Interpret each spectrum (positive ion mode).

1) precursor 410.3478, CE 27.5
393.3201 : 1150
253.1645 : 240
239.1491 : 390
235.1545 : 370
199.2060 : 1070 C13H27O+
195.1229 : 2230 C8H19O5+
177.1125 : 2300
141.1636 : 950 C10H21+
133.0860 : 1860
130.0866 : 210
107.0856 : 240
107.0705 : 250
105.0705 : 370
103.0758 : 390
99.1173 : 820 C7H15+
96.0898 : 200
93.0704 : 390
89.0604 : 5332
85.1019 : 8530 C6H13+
83.0861 : 270
81.0707 : 320
71.0864 : 9238 C5H11+
70.0204 : 520
69.0706 : 250
67.0550 : 300
59.0501 : 1780 C3H7O+
57.0708 : 10000 C4H9+
55.0551 : 240
What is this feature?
C21H48NO6+; most likely C21H44O6 as [M+NH4]+. No structure assigned.
Structure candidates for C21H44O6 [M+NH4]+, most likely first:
  CCCCCCCCCCOCC(C)OCCOCCOCCOCCO (in silico) (9%)
  CCCCCCCCCCOCCCOCCOCCOCCOCCO (in silico) (5%)
  something else (86%)

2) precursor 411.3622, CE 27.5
411.3633 : 5581 C29H47O+ precursor
203.1795 : 2581 C15H23+
201.1639 : 1230 C15H21+
191.1800 : 1510 C14H23+
189.1637 : 2209 C14H21+
177.1639 : 2120 C13H21+
175.1483 : 2120 C13H19+
163.1482 : 4609 C12H19+
161.1326 : 2209 C12H17+
149.1325 : 2490 C11H17+
147.1169 : 1930 C11H15+
145.1015 : 1379 C11H13+
135.1171 : 3169 C10H15+
133.1014 : 2280 C10H13+
123.1172 : 1460 C9H15+
121.1014 : 5200 C9H13+
119.0858 : 3560 C9H11+
109.1016 : 4221 C8H13+
107.0860 : 6289 C8H11+
105.0705 : 2510 C8H9+
95.0861 : 10000 C7H11+
93.0705 : 4341 C7H9+
91.0548 : 1360 C7H7+
81.0706 : 4919 C6H9+
79.0549 : 2130 C6H7+
69.0707 : 1820 C5H9+
67.0551 : 2571 C5H7+
55.0551 : 1670 C4H7+
Best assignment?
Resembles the [M+H-H2O]+ spectrum of Katonic acid methyl ester (COC(=O)C1(C)CCC2(C)CCC3(C)C(=CCC4C5(C)CCC(O)C(C)(C)C5CCC43C)C2C1, m/z 453.3727); the precursor differs by -C2H2O. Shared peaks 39, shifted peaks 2. Ion formula C29H47O+.

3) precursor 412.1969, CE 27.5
412.1968 : 10000 C20H30NO8+ precursor
147.0442 : 5879 C9H7O2+
119.0495 : 1541 C8H7O+
104.1075 : 3110 C5H14NO+
100.0763 : 330 C5H10NO+
91.0548 : 540 C7H7+
85.0291 : 230
81.0341 : 190
73.0291 : 240 C3H5O2+
72.0816 : 270 C4H10N+
70.0659 : 380 C4H8N+
69.0342 : 180
60.0817 : 1160 C3H10N+
Identity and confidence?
C20H30NO8+; most likely C20H30NO8 as [M]+. No structure assigned. Class: Cinnamic acids and derivatives.

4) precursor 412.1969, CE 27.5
412.1967 : 10000 C20H30NO8+ precursor
291.0855 : 150
147.0442 : 5962 C9H7O2+
119.0495 : 1220 C8H7O+
109.0288 : 130
104.1075 : 3430 C5H14NO+
91.0549 : 420 C7H7+
85.0290 : 230
81.0342 : 240 C5H5O+
73.0293 : 220
72.0816 : 270 C4H10N+
70.0660 : 160
69.0344 : 150
60.0817 : 1050 C3H10N+
What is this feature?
C20H30NO8+; most likely C20H30NO8 as [M]+. No structure assigned. Class: Cinnamic acids and derivatives.

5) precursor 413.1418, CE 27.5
281.0996 : 4971 C10H13N6O4+
162.0413 : 6250 C6H4N5O+
136.0620 : 10000 C5H6N5+ protonated adenine
120.0659 : 770 C4H10NO3+
119.0356 : 340 C5H3N4+
74.0609 : 230 C3H8NO+
What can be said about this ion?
[M+H]+ of N6-Threonylcarbamoyladenosine (C15H20N6O8); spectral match. CC(O)C(NC(=O)Nc1ncnc2c1ncn2C1OC(CO)C(O)C1O)C(=O)O Isomers are not excluded. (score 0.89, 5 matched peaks).

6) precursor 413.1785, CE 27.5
413.1784 : 6831 C18H30NaO9+ precursor
339.1231 : 300
252.1284 : 280
251.1257 : 10000 C12H20NaO4+
185.0427 : 800 C6H10NaO5+
137.0595 : 210
107.0856 : 210
105.0701 : 330
97.0650 : 220
97.0288 : 200
95.0860 : 210
95.0494 : 220
93.0704 : 310
91.0545 : 330
81.0706 : 400 C6H9+
81.0340 : 230
72.0815 : 220
69.0341 : 220
67.0549 : 250
Best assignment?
C18H30NaO9+; most likely C18H30O9 as [M+Na]+. No structure assigned.

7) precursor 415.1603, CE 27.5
167.1070 : 950 C10H15O2+
149.0963 : 3860 C10H13O+
139.1118 : 830 C9H15O+
131.0859 : 1550 C10H11+
127.0393 : 1670 C6H7O3+
123.1172 : 1070 C9H15+
121.1015 : 10000 C9H13+
121.0655 : 790 C8H9O+
119.0859 : 1340 C9H11+
109.0652 : 1379 C7H9O+
109.0288 : 2000 C6H5O2+
107.0860 : 2820 C8H11+
105.0704 : 2571 C8H9+
97.0289 : 1689 C5H5O2+
95.0860 : 1700 C7H11+
95.0498 : 1090 C6H7O+
93.0705 : 8179 C7H9+
91.0548 : 3240 C7H7+
87.0084 : 710 C3H3O3+
85.0290 : 860 C4H5O2+
83.0498 : 1080 C5H7O+
81.0706 : 3311 C6H9+
81.0343 : 1920 C5H5O+
79.0550 : 3459 C6H7+
69.0344 : 1760 C4H5O+
68.9980 : 770 C3HO2+
67.0551 : 1150 C5H7+
53.0395 : 720 C4H5+
Which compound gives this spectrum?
Composition C19H27O10+; not identified further.

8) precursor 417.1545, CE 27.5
417.1553 : 2450 C22H25O8+ precursor
387.1442 : 1230 C21H23O7+ (CH2O lost)
235.0964 : 310
233.0809 : 800 C13H13O4+
191.0705 : 1760 C11H11O3+
181.0497 : 5039 C9H9O4+
173.0600 : 1290 C11H9O2+
171.0657 : 260
167.0705 : 10000 C9H11O3+
163.0758 : 550 C10H11O2+
155.0605 : 290
152.0475 : 250
148.0519 : 290
145.0648 : 920 C10H9O+
131.0495 : 470 C9H7O+
124.0523 : 370
123.0443 : 770 C7H7O2+
117.0702 : 480 C9H9+
115.0546 : 420 C9H7+
107.0496 : 790 C7H7O+
105.0706 : 250
103.0548 : 610 C8H7+
95.0497 : 290
91.0549 : 320
84.0815 : 550
79.0550 : 500 C6H7+
78.0472 : 270
65.0394 : 440 C5H5+
What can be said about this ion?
Composition C22H25O8+; not identified further.

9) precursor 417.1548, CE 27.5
417.1553 : 2959 C22H25O8+ precursor
387.1444 : 1490 C21H23O7+ (CH2O lost)
235.0964 : 380
233.0813 : 760 C13H13O4+
205.0857 : 310
191.0705 : 1350 C11H11O3+
181.0497 : 4519 C9H9O4+
173.0600 : 1560 C11H9O2+
167.0706 : 10000 C9H11O3+
163.0757 : 380
155.0604 : 350
152.0468 : 340
148.0518 : 330
145.0649 : 860 C10H9O+
131.0494 : 420 C9H7O+
123.0445 : 780 C7H7O2+
117.0704 : 660 C9H9+
115.0546 : 390
107.0497 : 680 C7H7O+
103.0548 : 500 C8H7+
95.0498 : 280
91.0549 : 290
85.0290 : 300
81.0706 : 310
79.0550 : 490 C6H7+
78.0474 : 280
67.0551 : 290
65.0395 : 310
What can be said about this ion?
Composition C22H25O8+; not identified further.
Structure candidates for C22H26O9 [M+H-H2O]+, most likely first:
  Ciwujiatone, COc1cc(C(=O)C2COC(c3cc(OC)c(O)c(OC)c3)C2CO)cc(OC)c1O (34%)
  something else (66%)

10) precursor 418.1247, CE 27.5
418.1235 : 10000 C19H20N3O8+ precursor
400.1139 : 5718 C19H18N3O7+ (H2O lost)
382.1037 : 920 C19H16N3O6+ (2 H2O lost)
358.1035 : 4451 C17H16N3O6+ (C2H4O2 lost)
331.0929 : 1470 C16H15N2O6+ (C3H5NO2 lost)
313.0818 : 4500 C16H13N2O5+
295.0716 : 3511 C16H11N2O4+
285.0870 : 3450 C15H13N2O4+
277.0609 : 1190 C16H9N2O3+
271.0713 : 3491 C14H11N2O4+
267.0766 : 2000 C15H11N2O3+
253.0607 : 960 C14H9N2O3+
249.0659 : 1070 C15H9N2O2+
243.0765 : 830 C13H11N2O3+
239.0816 : 2810 C14H11N2O2+
229.0609 : 1760 C12H9N2O3+
225.0659 : 5068 C13H9N2O2+
221.0708 : 2010 C14H9N2O+
213.0659 : 2371 C12H9N2O2+
197.0712 : 2781 C12H9N2O+
196.0630 : 1670 C12H8N2O+•
195.0555 : 2629 C12H7N2O+
193.0760 : 1281 C13H9N2+
185.0710 : 980 C11H9N2O+
183.0556 : 1790 C11H7N2O+
179.0602 : 1370 C12H7N2+
169.0761 : 3811 C11H9N2+
155.0605 : 1890 C10H7N2+
Best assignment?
C19H20N3O8+; most likely C19H19N3O8 as [M+H]+. No structure assigned. Class: Harmala alkaloids.

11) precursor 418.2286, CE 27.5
239.1491 : 10000 C10H23O6+
195.1232 : 240
177.1122 : 620 C8H17O4+
151.0967 : 310
133.0862 : 3550 C6H13O3+
97.0290 : 300
89.0604 : 6812 C4H9O2+
85.0292 : 610 C4H5O2+
69.0341 : 270
Annotation?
C16H36NO11+; most likely C16H32O11 as [M+NH4]+. No structure assigned.
Structure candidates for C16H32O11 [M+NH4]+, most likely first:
  OCCOCCOCCOCCOCCOC1OC(CO)C(O)C(O)C1O (in silico) (20%)
  something else (80%)

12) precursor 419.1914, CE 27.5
231.0509 : 1360 C9H11O7+
171.1380 : 2310 C10H19O2+
159.0292 : 2800 C6H7O5+
155.1431 : 2250 C10H19O+
153.1276 : 10000 C10H17O+
145.0497 : 2629 C6H9O4+
135.1169 : 1620 C10H15+
127.0392 : 6880 C6H7O3+
113.0965 : 6729 C7H13O+
109.1016 : 2200 C8H13+
109.0287 : 4380 C6H5O2+
107.0860 : 1290 C8H11+
105.0188 : 2330 C3H5O4+
99.0810 : 1750 C6H11O+
99.0445 : 1970 C5H7O2+
97.0290 : 3550 C5H5O2+
95.0861 : 7290 C7H11+
93.0704 : 1210 C7H9+
87.0082 : 2529 C3H3O3+
85.0654 : 1450 C5H9O+
85.0291 : 7451 C4H5O2+
81.0707 : 1541 C6H9+
81.0342 : 5020 C5H5O+
69.0708 : 1310 C5H9+
69.0343 : 4089 C4H5O+
67.0550 : 1760 C5H7+
59.0501 : 1300 C3H7O+
57.0708 : 2271 C4H9+
Annotation?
Composition C19H31O10+; not identified further.

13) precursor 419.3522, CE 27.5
419.3507 : 1350 C27H47O3+ precursor
401.3419 : 7700 C27H45O2+ (H2O lost)
205.1230 : 1030 C13H17O2+
193.1227 : 1220 C12H17O2+
179.1065 : 710 C11H15O2+
165.0912 : 760 C10H13O2+
159.1171 : 680 C12H15+
153.0546 : 870 C8H9O3+
151.0757 : 1550 C9H11O2+
149.0602 : 750 C9H9O2+
137.0599 : 10000 C8H9O2+
135.0444 : 1320 C8H7O2+
109.0654 : 2390 C7H9O+
107.0861 : 1000 C8H11+
105.0706 : 660 C8H9+
97.1018 : 1370 C7H13+
95.0862 : 1170 C7H11+
93.0704 : 740 C7H9+
91.0548 : 1230 C7H7+
85.1018 : 770 C6H13+
83.0863 : 1949 C6H11+
81.0706 : 1840 C6H9+
79.0551 : 1150 C6H7+
71.0864 : 1790 C5H11+
69.0707 : 2649 C5H9+
67.0551 : 1160 C5H7+
57.0708 : 2280 C4H9+
55.0551 : 1620 C4H7+
Which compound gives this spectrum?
Composition C27H47O3+; not identified further.

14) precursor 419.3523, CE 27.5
419.3522 : 1080 C27H47O3+ precursor
401.3419 : 8018 C27H45O2+ (H2O lost)
205.1225 : 1210 C13H17O2+
193.1227 : 970 C12H17O2+
179.1067 : 670 C11H15O2+
165.0910 : 600 C10H13O2+
155.0706 : 520 C8H11O3+
151.0757 : 1429 C9H11O2+
149.0601 : 630 C9H9O2+
137.0599 : 10000 C8H9O2+
135.0442 : 1290 C8H7O2+
125.0602 : 580 C7H9O2+
111.1173 : 710 C8H15+
109.0652 : 2120 C7H9O+
107.0860 : 520 C8H11+
105.0702 : 530 C8H9+
97.1018 : 1030 C7H13+
95.0860 : 1190 C7H11+
93.0706 : 750 C7H9+
91.0548 : 890 C7H7+
83.0863 : 1541 C6H11+
81.0707 : 1550 C6H9+
79.0550 : 880 C6H7+
71.0864 : 1230 C5H11+
69.0708 : 2510 C5H9+
67.0552 : 780 C5H7+
57.0708 : 1860 C4H9+
55.0551 : 1160 C4H7+
Identity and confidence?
Composition C27H47O3+; not identified further.

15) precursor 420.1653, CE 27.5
420.1660 : 8262 C21H26NO8+ precursor
402.1551 : 2111 C21H24NO7+ (H2O lost)
374.1604 : 3640 C20H24NO6+ (CH2O2 lost)
371.1129 : 1010 C20H19O7+ (CH7NO lost)
356.1493 : 4319 C20H22NO5+ (CH2O2 + H2O lost)
257.0811 : 2561 C15H13O4+
225.0753 : 1570
222.1127 : 8262 C12H16NO3+
202.0865 : 1080 C12H12NO2+
191.0704 : 2739 C11H11O3+
183.0658 : 1130 C9H11O4+
181.0492 : 1550 C9H9O4+
177.0330 : 2839
176.1072 : 10000 C11H14NO+
173.0600 : 1100 C11H9O2+
171.0441 : 1000 C11H7O2+
149.0599 : 5239 C9H9O2+
145.0652 : 3779 C10H9O+
137.0598 : 1730 C8H9O2+
123.0442 : 1591 C7H7O2+
121.0650 : 1930 C8H9O+
117.0702 : 1541 C9H9+
107.0496 : 1260 C7H7O+
95.0497 : 1390 C6H7O+
84.0451 : 1990 C4H6NO+
76.0223 : 1020
72.0817 : 1331 C4H10N+
70.0660 : 1790 C4H8N+
Identity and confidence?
C21H26NO8+; most likely C21H25NO8 as [M+H]+. No structure assigned.

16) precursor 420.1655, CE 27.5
420.1654 : 3411 C21H26NO8+ precursor
374.1601 : 3369 C20H24NO6+ (CH2O2 lost)
225.0759 : 1331 C11H13O5+
207.0656 : 290
192.0421 : 200
183.0654 : 850 C9H11O4+
179.0704 : 10000 C10H11O3+
165.0546 : 330
155.0705 : 480 C8H11O3+
153.0547 : 240
150.0916 : 860 C9H12NO+
149.0839 : 560
148.0756 : 220
147.0441 : 200
140.0470 : 220
136.0760 : 220
123.0443 : 1120 C7H7O2+
121.0649 : 270
120.0812 : 320
119.0496 : 320
95.0499 : 580 C6H7O+
91.0548 : 620 C7H7+
84.0451 : 280
70.0660 : 440 C4H8N+
Identity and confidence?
C21H26NO8+; most likely C21H25NO8 as [M+H]+. No structure assigned.

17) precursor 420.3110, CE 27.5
420.3110 : 8608 C25H42NO4+ precursor
319.2635 : 340
160.0971 : 10000 C7H14NO3+
142.0865 : 6611 C7H12NO2+
121.1016 : 270
119.0859 : 230
114.0918 : 3340 C6H12NO+
114.0554 : 2690 C5H8NO2+
109.1017 : 250
107.0861 : 450 C8H11+
96.0814 : 300
95.0862 : 600 C7H11+
93.0704 : 940 C7H9+
91.0549 : 550 C7H7+
86.0608 : 1010 C4H8NO+
81.0706 : 740 C6H9+
79.0550 : 890 C6H7+
70.0660 : 5942 C4H8N+
69.0708 : 360
68.0502 : 220
67.0552 : 890 C5H7+
56.0504 : 330
55.0551 : 320
What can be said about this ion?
C25H42NO4+; most likely C25H41NO4 as [M+H]+. No structure assigned. Class: Carboxylic acids and derivatives.

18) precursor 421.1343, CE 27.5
289.0916 : 210
127.0393 : 10000 C6H7O3+
85.0290 : 430 C4H5O2+
82.0659 : 220
69.0342 : 270 C4H5O+
Annotation?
C17H24O12, [M+H]+, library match (level 2). SMILES Cc1occc(=O)c1OC1OC(COC2OCC(O)(CO)C2O)C(O)C(O)C1O Isomers are not excluded.

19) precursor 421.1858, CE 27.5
421.1868 : 2240 C22H29O8+ precursor
365.1231 : 980 C18H21O8+ (C4H8 lost)
317.1745 : 980
299.1639 : 1290
243.1019 : 10000 C15H15O3+
203.0704 : 1541 C12H11O3+
201.0912 : 4771 C13H13O2+
185.0599 : 7939 C12H9O2+
173.1324 : 950 C13H17+
151.0756 : 1410 C9H11O2+
145.1012 : 870 C11H13+
131.0857 : 1390 C10H11+
129.0701 : 3320 C10H9+
128.0625 : 1350 C10H8+•
119.0859 : 890 C9H11+
119.0496 : 1050 C8H7O+
109.1017 : 4021 C8H13+
109.0652 : 880 C7H9O+
107.0860 : 1070 C8H11+
107.0496 : 1860 C7H7O+
105.0703 : 1100 C8H9+
97.0291 : 1479 C5H5O2+
95.0498 : 1379 C6H7O+
91.0548 : 1120 C7H7+
85.0292 : 900 C4H5O2+
81.0706 : 1000 C6H9+
69.0344 : 890 C4H5O+
67.0551 : 910 C5H7+
What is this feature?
C22H29O8+; most likely C22H28O8 as [M+H]+. No structure assigned.

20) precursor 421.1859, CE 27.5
213.0401 : 360
191.1431 : 4460 C13H19O+
173.1327 : 730 C13H17+
149.1326 : 800 C11H17+
147.1166 : 280
137.0962 : 5908 C9H13O+
135.0806 : 780 C9H11O+
133.1014 : 10000 C10H13+
131.0858 : 350
127.0393 : 1500 C6H7O3+
122.0729 : 680
121.1015 : 1350 C9H13+
121.0651 : 330
119.0860 : 550 C9H11+
109.1017 : 660 C8H13+
109.0654 : 350
109.0289 : 510 C6H5O2+
107.0860 : 2070 C8H11+
107.0496 : 430 C7H7O+
105.0703 : 1190 C8H9+
97.0290 : 600 C5H5O2+
93.0705 : 480 C7H9+
91.0548 : 820 C7H7+
81.0706 : 840 C6H9+
81.0342 : 360
79.0550 : 710 C6H7+
69.0343 : 870 C4H5O+
67.0551 : 490 C5H7+
Best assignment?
Composition C22H29O8+; not identified further.

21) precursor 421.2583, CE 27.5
421.2592 : 5112 C24H37O6+ precursor
403.2483 : 2430 C24H35O5+ (H2O lost)
259.2058 : 3621 C18H27O+
159.1171 : 2419 C12H15+
147.1173 : 4131 C11H15+
145.1013 : 2839 C11H13+
143.0856 : 2310 C11H11+
135.1173 : 2561 C10H15+
133.1014 : 5591 C10H13+
131.0856 : 4641 C10H11+
121.1015 : 3560 C9H13+
119.0858 : 6338 C9H11+
117.0701 : 2400 C9H9+
109.1017 : 6509 C8H13+
107.0861 : 5562 C8H11+
105.0704 : 7822 C8H9+
97.0289 : 2759 C5H5O2+
95.0861 : 5869 C7H11+
95.0496 : 2620 C6H7O+
93.0705 : 6870 C7H9+
91.0549 : 8281 C7H7+
83.0864 : 2330 C6H11+
81.0706 : 6641 C6H9+
81.0342 : 2419 C5H5O+
79.0550 : 6411 C6H7+
69.0707 : 3069 C5H9+
67.0551 : 10000 C5H7+
55.0552 : 3149 C4H7+
What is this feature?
Composition C24H37O6+; not identified further.

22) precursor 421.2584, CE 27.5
421.2588 : 8271 C24H37O6+ precursor
403.2480 : 6802 C24H35O5+ (H2O lost)
385.2372 : 3850
367.2267 : 3081 C24H31O3+ (3 H2O lost)
301.2159 : 3479
259.2056 : 3831 C18H27O+
173.1325 : 3020 C13H17+
159.1169 : 4180 C12H15+
157.1014 : 2681 C12H13+
147.1169 : 4309 C11H15+
145.1013 : 6182 C11H13+
143.0856 : 3269 C11H11+
133.1013 : 5010 C10H13+
131.0858 : 6392 C10H11+
129.0701 : 3120 C10H9+
121.1015 : 3501 C9H13+
119.0858 : 7168 C9H11+
117.0702 : 4551 C9H9+
107.0859 : 4451 C8H11+
105.0704 : 10000 C8H9+
95.0861 : 5181 C7H11+
93.0704 : 7622 C7H9+
91.0548 : 9229 C7H7+
81.0706 : 6221 C6H9+
81.0342 : 2690 C5H5O+
79.0549 : 7412 C6H7+
67.0551 : 6460 C5H7+
55.0551 : 3250 C4H7+
Identity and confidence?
Composition C24H37O6+; not identified further.

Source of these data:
Species named by the depositors: Pterocarpus macrocarpus
Acquired on: Q Exactive
Project: Reference metabolome of Pterocarpus macrocarpus, several tissues, redundant spectra removed
